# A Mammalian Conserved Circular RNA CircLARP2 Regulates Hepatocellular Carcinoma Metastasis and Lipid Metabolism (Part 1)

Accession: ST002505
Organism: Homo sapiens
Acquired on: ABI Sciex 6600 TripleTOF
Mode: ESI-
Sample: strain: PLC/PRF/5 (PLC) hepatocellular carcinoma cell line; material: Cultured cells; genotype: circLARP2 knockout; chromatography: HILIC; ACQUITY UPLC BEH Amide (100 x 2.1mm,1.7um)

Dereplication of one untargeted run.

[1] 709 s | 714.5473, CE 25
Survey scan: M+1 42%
M (8–33 %): [269.2496 [C17H33O2-] 450.3009 [C22H45NO6P-] 714.5475 [precursor]]
S (> 33 %): [281.2495 [C18H33O2-]]
What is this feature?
Ion C40H77NO7P-, likely [M-H]- of C40H78NO7P; structure open. Class: Glycerophospholipids.

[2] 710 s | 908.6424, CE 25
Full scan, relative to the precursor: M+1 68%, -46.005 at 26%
M (8–33 %): [101.0996 112.9851 202.8642 311.2988 357.2834 701.7817 818.1470 899.3253]
S (> 33 %): [303.2337 [C20H31O2-] 329.2495 [C22H33O2-] 337.3120 [C22H41O2-] 848.6191 [C49H87NO8P- (C2H4O2 lost)]]
Identity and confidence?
PC 20:4_22:1, C50H90NO8P, [M+HCOO]-; phosphatidylcholine by its class-specific fragments.

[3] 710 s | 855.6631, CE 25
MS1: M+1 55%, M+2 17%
W (≤ 8 %): [78.9582]
M (8–33 %): [168.0429 [C4H11NO4P-]]
S (> 33 %): [795.6420 [C46H88N2O6P- (C2H4O2 lost)]]
What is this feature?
Ion C48H92N2O8P-, likely [M+HCOO]- of C47H91N2O6P; structure open. Class: Sphingolipids.

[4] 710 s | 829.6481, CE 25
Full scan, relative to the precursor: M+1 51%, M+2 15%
W (≤ 8 %): [78.9582]
M (8–33 %): [168.0429 [C4H11NO4P-]]
S (> 33 %): [769.6260 [C44H86N2O6P- (C2H4O2 lost)]]
What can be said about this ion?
SM 40:2;O2, C45H89N2O6P, [M+HCOO]-; sphingomyelin by its class-specific fragments.

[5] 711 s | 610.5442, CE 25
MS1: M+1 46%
M (8–33 %): [113.9061 187.8222 308.2987 325.9404]
S (> 33 %): [301.9511 564.5394 [C36H70NO3- (CH2O2 lost)]]
What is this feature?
Composition C37H72NO5-; not identified further. Class: Sphingolipids.

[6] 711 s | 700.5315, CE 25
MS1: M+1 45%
W (≤ 8 %): [436.2844 [C21H43NO6P-]]
M (8–33 %): [253.2179 [C16H29O2-] 255.2337 [C16H31O2-] 700.5314 [precursor]]
S (> 33 %): [281.2495 [C18H33O2-]]
Best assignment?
Ion C39H75NO7P-, likely [M-H]- of C39H76NO7P; structure open.

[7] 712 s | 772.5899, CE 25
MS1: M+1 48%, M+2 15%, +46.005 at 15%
M (8–33 %): [255.2338 [C16H31O2-] 283.2653 [C18H35O2-] 309.2812 [C20H37O2-] 772.5899 [precursor]]
S (> 33 %): [281.2496 [C18H33O2-]]
Annotation?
Ion C43H83NO8P-, likely [M-H]- of C43H84NO8P; structure open. Class: Glycerophospholipids.
Chance of each structure for C43H84NO8P [M-H]-: PE-NMe2(18:1(11Z)/18:0), CCCCCCC=CCCCCCCCCCC(=O)OCC(COP(=O)(O)OCCN(C)C)OC(=O)CCCCCCCCCCCCCCCCC 7%; CCCCCCCCC=CCCCCCCCC(=O)OC(COC(=O)CCCCCCCCCCCCCCCCC)COP(=O)([O-])OC[N+](C)(C)C 4%; something else 89%

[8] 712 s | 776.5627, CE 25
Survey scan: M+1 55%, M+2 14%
W (≤ 8 %): [231.2113 257.2277 [C19H29-] 446.3063 [C23H45NO5P-] 492.3488 [C25H51NO6P-] 716.5355]
M (8–33 %): [253.2183 [C16H29O2-] 255.2334 [C16H31O2-] 285.2597 [C21H33-] 464.3170 [C23H47NO6P-] 776.5635 [precursor]]
S (> 33 %): [301.2184 [C20H29O2-] 329.2499 [C22H33O2-]]
Identity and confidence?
Ion C45H79NO7P-, likely [M-H]- of C45H80NO7P; structure open. Class: Glycerophospholipids.

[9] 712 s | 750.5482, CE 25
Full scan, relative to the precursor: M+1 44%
W (≤ 8 %): [255.2343 [C16H31O2-] 259.2437 [C19H31-] 305.2494 [C20H33O2-] 446.3058 [C23H45NO5P-]]
M (8–33 %): [331.2668 464.3163 [C23H47NO6P-] 750.5443 [precursor]]
S (> 33 %): [303.2339 [C20H31O2-]]
Annotation?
Ion C43H77NO7P-, likely [M-H]- of C43H78NO7P; structure open. Class: Glycerophospholipids.

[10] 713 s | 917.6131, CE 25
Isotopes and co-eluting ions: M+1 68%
W (≤ 8 %): [96.9233 102.9564 108.1290 328.2374 386.4179 451.2420 [C28H36O3P-]]
M (8–33 %): [152.9960 [C3H6O5P-] 223.0002 241.0131 [C6H10O8P-] 301.9036 311.2970 [C20H39O2-] 327.2346 [C22H31O2-] 447.2917 [C30H39O3-] 609.3444 [C29H54O11P-] 857.6360]
S (> 33 %): [307.2653 [C20H35O2-] 917.6197 [precursor]]
Identity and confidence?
Head-group and chain ions give phosphatidylinositol: PI 20:0_20:2, C49H91O13P, [M-H]-.

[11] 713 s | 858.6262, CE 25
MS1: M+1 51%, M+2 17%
W (≤ 8 %): [168.0431 [C4H11NO4P-] 224.0696 [C7H15NO5P-] 253.2184 [C16H29O2-]]
M (8–33 %): [283.2641 307.2656 [C20H35O2-]]
S (> 33 %): [255.2337 [C16H31O2-] 281.2497 [C18H33O2-] 309.2811 [C20H37O2-] 335.2971 [C22H39O2-] 798.6052 [C45H85NO8P- (C2H4O2 lost)]]
Which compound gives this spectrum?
Lipid: PC 38:2 (C46H88NO8P, [M+HCOO]-).

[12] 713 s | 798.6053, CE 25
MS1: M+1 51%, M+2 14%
W (≤ 8 %): [168.0429 [C4H11NO4P-] 224.0695 [C7H15NO5P-] 253.2181 [C16H29O2-]]
M (8–33 %): [283.2655 [C18H35O2-] 307.2654 [C20H35O2-] 798.6057 [precursor]]
S (> 33 %): [255.2338 [C16H31O2-] 281.2496 [C18H33O2-] 309.2810 [C20H37O2-] 335.2970 [C22H39O2-]]
Best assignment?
Ion C45H85NO8P-, likely [M-H]- of C45H86NO8P; structure open.

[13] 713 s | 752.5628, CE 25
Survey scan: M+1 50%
W (≤ 8 %): [279.2342 [C18H31O2-] 281.2496 [C18H33O2-] 319.2653 [C21H35O2-]]
M (8–33 %): [303.2339 [C20H31O2-] 305.2494 [C20H33O2-] 436.2859 [C21H43NO6P-] 462.3016 [C23H45NO6P-] 752.5631 [precursor]]
S (> 33 %): [307.2654 [C20H35O2-] 333.2812 [C22H37O2-]]
What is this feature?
Ion C43H79NO7P-, likely [M-H]- of C43H80NO7P; structure open. Class: Glycerophospholipids.

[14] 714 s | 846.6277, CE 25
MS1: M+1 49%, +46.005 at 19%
W (≤ 8 %): [168.0428 [C4H11NO4P-] 241.2181 [C15H29O2-] 534.3599 796.6427]
M (8–33 %): [281.2496 [C18H33O2-] 297.2797 357.2819 [C24H37O2-]]
S (> 33 %): [269.2496 [C17H33O2-] 309.2812 [C20H37O2-] 786.6058 [C44H85NO8P- (C2H4O2 lost)]]
Which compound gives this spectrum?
PC 17:0_20:1, C45H88NO8P, [M+HCOO]-; phosphatidylcholine by its class-specific fragments. Double-bond positions are not determined.

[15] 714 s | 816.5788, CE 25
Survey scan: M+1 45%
W (≤ 8 %): [417.2431 [C21H38O6P-] 445.2722 494.3632 [C25H53NO6P-]]
M (8–33 %): [78.9581 253.2184 [C16H29O2-] 309.2819 339.3288 [C22H43O2-] 357.2811 [C24H37O2-] 419.2583 [C21H40O6P-] 437.2685 [C21H42O7P-] 447.2904 [C23H44O6P-] 465.3030 475.3201 [C25H48O6P-] 816.5820 [precursor]]
S (> 33 %): [152.9955 [C3H6O5P-] 279.2340 [C18H31O2-] 281.2497 [C18H33O2-] 283.2654 [C18H35O2-] 307.2649 [C20H35O2-] 311.2963 [C20H39O2-] 729.5480 [C41H78O8P- (C3H5NO2 lost)] 756.5934]
Which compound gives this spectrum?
PS 38:1, C44H84NO10P, [M-H]-; phosphatidylserine by its class-specific fragments.

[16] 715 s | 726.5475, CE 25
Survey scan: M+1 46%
M (8–33 %): [279.2339 [C18H31O2-] 281.2495 [C18H33O2-] 436.2845 [C21H43NO6P-] 726.5474 [precursor]]
S (> 33 %): [307.2653 [C20H35O2-]]
What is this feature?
Composition C41H77NO7P-; not identified further. Class: Glycerophospholipids.

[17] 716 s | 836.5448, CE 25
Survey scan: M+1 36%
W (≤ 8 %): [247.2074 [C17H27O-] 255.2334 [C16H31O2-] 282.2520 284.2616 329.2513 450.1873 743.8349]
M (8–33 %): [281.2491 [C18H33O2-] 301.9471 480.3098 776.5987]
S (> 33 %): [283.2658 [C18H35O2-] 305.2497 [C20H33O2-] 768.5610]
Which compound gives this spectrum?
[M-H+HCOONa]- of PE 38:3, C43H80NO8P. Another ion of the same compound would help confirm this.

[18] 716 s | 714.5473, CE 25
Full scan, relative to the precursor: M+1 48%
W (≤ 8 %): [253.2177 [C16H29O2-] 255.2337 [C16H31O2-] 450.3010 [C22H45NO6P-]]
M (8–33 %): [295.2653 [C19H35O2-] 714.5483 [precursor]]
S (> 33 %): [281.2496 [C18H33O2-]]
Which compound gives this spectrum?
Composition C40H77NO7P-; not identified further. Class: Glycerophospholipids.

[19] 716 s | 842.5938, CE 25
W (≤ 8 %): [365.3437 [C24H45O2-] 466.3362 471.2878]
M (8–33 %): [78.9581 152.9955 [C3H6O5P-] 281.2499 [C18H33O2-] 306.2529 307.2643 [C20H35O2-] 335.2974 [C22H39O2-] 337.3128 [C22H41O2-] 419.2589 [C21H40O6P-] 437.2698 473.3077 494.3624 [C25H53NO6P-] 842.5948 [precursor]]
S (> 33 %): [283.2656 [C18H35O2-] 305.2497 [C20H33O2-] 333.2812 [C22H37O2-] 755.5638 782.6094]
Annotation?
[M-H]- of PS 40:2, C46H86NO10P.

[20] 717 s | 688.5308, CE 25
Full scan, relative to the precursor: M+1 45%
W (≤ 8 %): [450.2988]
M (8–33 %): [269.2498 [C17H33O2-] 688.5331 [precursor]]
S (> 33 %): [241.2181 [C15H29O2-] 255.2338 [C16H31O2-]]
What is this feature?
Ion C38H75NO7P-, likely [M-H]- of C38H76NO7P; structure open. Class: Glycerophospholipids.
